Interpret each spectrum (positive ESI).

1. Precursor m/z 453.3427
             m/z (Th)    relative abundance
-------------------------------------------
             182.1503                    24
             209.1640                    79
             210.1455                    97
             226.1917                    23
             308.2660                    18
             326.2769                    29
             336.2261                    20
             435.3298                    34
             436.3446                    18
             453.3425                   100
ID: Composition C24H45N4O4+; not identified further. Likely class: Lactams. Retention 3.2 min.
Annotated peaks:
453.3425 = C24H45N4O4+ precursor
435.3298 = C24H43N4O3+ (loss of H2O)
336.2261 = C18H30N3O3+
326.2769 = C18H36N3O2+
226.1917 = C12H24N3O+
210.1455 = C7H20N3O4+
209.1640 = C12H21N2O+

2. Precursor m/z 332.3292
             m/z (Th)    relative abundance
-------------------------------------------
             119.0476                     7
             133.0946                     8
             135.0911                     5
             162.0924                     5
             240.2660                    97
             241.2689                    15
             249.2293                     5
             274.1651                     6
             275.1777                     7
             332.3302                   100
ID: [M]+ of C23H42N: Benzyl-dimethyl-tetradecylammonium, CCCCCCCCCCCCCC[N+](C)(C)Cc1ccccc1, or an isomer much like it. Retention 6.5 min.
Annotated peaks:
332.3302 = C23H42N+ precursor
240.2660 = C16H34N+ (loss of C7H8)
Ranked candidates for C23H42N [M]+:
Benzyl-dimethyl-tetradecylammonium, CCCCCCCCCCCCCC[N+](C)(C)Cc1ccccc1 (0.43)
not listed (0.57)

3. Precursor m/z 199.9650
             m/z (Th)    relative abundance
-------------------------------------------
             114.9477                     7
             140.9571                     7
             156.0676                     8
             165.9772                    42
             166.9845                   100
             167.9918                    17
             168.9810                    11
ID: C7H6NS3+; most likely C7H5NS3 as [M+H]+. No structure assigned. Retention 8.1 min.
Annotated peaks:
167.9918 = C7H6NS2+ (loss of S)
165.9772 = C7H4NS2+ (loss of H2S)
Ranked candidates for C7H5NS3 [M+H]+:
2-(disulfanyl)-1,3-benzothiazole, SSc1nc2ccccc2s1 (0.21)
not listed (0.79)

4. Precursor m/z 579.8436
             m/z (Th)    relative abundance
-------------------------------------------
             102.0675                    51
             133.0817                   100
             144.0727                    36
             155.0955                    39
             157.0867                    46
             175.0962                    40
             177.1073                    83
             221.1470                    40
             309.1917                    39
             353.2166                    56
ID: No confident match or formula. Retention 3.8 min.

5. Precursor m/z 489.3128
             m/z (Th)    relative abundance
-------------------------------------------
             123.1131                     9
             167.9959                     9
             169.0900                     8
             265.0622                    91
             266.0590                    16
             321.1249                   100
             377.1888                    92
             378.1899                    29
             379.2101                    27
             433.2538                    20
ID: C29H46O4P+; most likely C29H45O4P as [M+H]+. No structure assigned. Likely class: Organic phosphoric acids and derivatives. Retention 8.6 min.
Annotated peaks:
377.1888 = C21H30O4P+
321.1249 = C17H22O4P+
Ranked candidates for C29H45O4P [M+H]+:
bis(2,4-ditert-butylphenyl) methyl phosphate, COP(=O)(Oc1ccc(C(C)(C)C)cc1C(C)(C)C)Oc1ccc(C(C)(C)C)cc1C(C)(C)C (0.30)
Cc1cc(C(C)(C)C)c(OP(=O)(O)Oc2ccc(C(C)(C)C)cc2C(C)(C)C)c(C(C)(C)C)c1 (in silico) (0.08)
not listed (0.62)

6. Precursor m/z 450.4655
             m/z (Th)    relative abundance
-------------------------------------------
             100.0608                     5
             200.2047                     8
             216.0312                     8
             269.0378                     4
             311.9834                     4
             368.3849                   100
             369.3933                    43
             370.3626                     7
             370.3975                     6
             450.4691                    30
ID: Composition C30H60NO+; not identified further. Retention 10.6 min.
Annotated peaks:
450.4691 = C30H60NO+ precursor
368.3849 = C24H50NO+ (loss of C6H10)
Ranked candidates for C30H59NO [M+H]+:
CCCCCCCCCCCCCCCCCCCCCCCC(=O)NC1CCCCC1 (in silico) (0.10)
not listed (0.90)

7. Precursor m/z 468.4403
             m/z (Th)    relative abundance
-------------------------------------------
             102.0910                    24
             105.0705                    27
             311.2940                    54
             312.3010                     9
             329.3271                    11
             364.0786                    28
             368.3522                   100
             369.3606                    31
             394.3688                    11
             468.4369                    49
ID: Composition C29H58NO3+; not identified further. Retention 7.4 min.
Annotated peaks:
468.4369 = C29H58NO3+ precursor
394.3688 = C25H48NO2+ (loss of C4H10O)
368.3522 = C23H46NO2+
311.2940 = C20H39O2+
105.0705 = C8H9+
102.0910 = C5H12NO+

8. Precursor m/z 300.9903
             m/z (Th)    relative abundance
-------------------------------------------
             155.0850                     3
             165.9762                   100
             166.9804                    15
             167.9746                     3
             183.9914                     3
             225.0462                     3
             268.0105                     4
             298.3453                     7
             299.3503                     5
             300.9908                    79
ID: C14H9N2S3+; most likely C14H8N2S3 as [M+H]+. No structure assigned. Retention 6.4 min.
Annotated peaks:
300.9908 = C14H9N2S3+ precursor
165.9762 = C7H4NS2+
Ranked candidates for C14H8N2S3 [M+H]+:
2-(1,3-benzothiazol-2-ylsulfanyl)-1,3-benzothiazole, c1ccc2sc(Sc3nc4ccccc4s3)nc2c1 (0.35)
1-isothiocyanato-4-(4-isothiocyanatophenyl)sulfanylbenzene, S=C=Nc1ccc(Sc2ccc(N=C=S)cc2)cc1 (0.06)
not listed (0.59)

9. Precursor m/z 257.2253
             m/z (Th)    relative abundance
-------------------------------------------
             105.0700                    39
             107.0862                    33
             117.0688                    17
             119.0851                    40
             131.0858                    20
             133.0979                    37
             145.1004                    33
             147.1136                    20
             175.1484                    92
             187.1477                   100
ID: Composition C19H29+; not identified further. Retention 7.1 min.
Annotated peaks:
187.1477 = C14H19+ (loss of C5H10)
175.1484 = C13H19+ (loss of C6H10)
145.1004 = C11H13+
131.0858 = C10H11+
119.0851 = C9H11+
117.0688 = C9H9+
107.0862 = C8H11+
105.0700 = C8H9+

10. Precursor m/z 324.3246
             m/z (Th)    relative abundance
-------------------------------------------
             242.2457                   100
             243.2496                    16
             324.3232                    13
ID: C21H42NO+; most likely C21H41NO as [M+H]+. No structure assigned. Retention 8.0 min.
Annotated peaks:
324.3232 = C21H42NO+ precursor
242.2457 = C15H32NO+ (loss of C6H10)
Ranked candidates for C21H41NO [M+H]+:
CCCCCCCCCCCCCCC(=O)NC1CCCCC1 (in silico) (0.23)
not listed (0.77)

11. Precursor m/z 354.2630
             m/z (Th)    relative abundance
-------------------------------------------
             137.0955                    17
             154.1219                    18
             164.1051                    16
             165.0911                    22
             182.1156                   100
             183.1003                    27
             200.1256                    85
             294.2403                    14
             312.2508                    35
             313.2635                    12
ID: Composition C20H36NO4+; not identified further. Retention 6.1 min.
Annotated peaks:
312.2508 = C18H34NO3+ (loss of C2H2O)
294.2403 = C18H32NO2+ (loss of C2H4O2)
183.1003 = C10H15O3+
182.1156 = C10H16NO2+
165.0911 = C10H13O2+
154.1219 = C9H16NO+
137.0955 = C9H13O+

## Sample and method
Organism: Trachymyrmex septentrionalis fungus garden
MS platform: maXis
Preparation in this study: Fungus garden extracted with DCM:MeOH 2:1; UPLC on Kinetex 1.7 um C18 column (50x2.1 mm) with maXis Q-TOF (Bruker) ESI MS/MS.
Method: C18 UHPLC, maXis Q-TOF ESI
Extract: DCM:MeOH 2:1
Material: fungus garden
Study: 20180213 NSF FGA metadata MassIVE
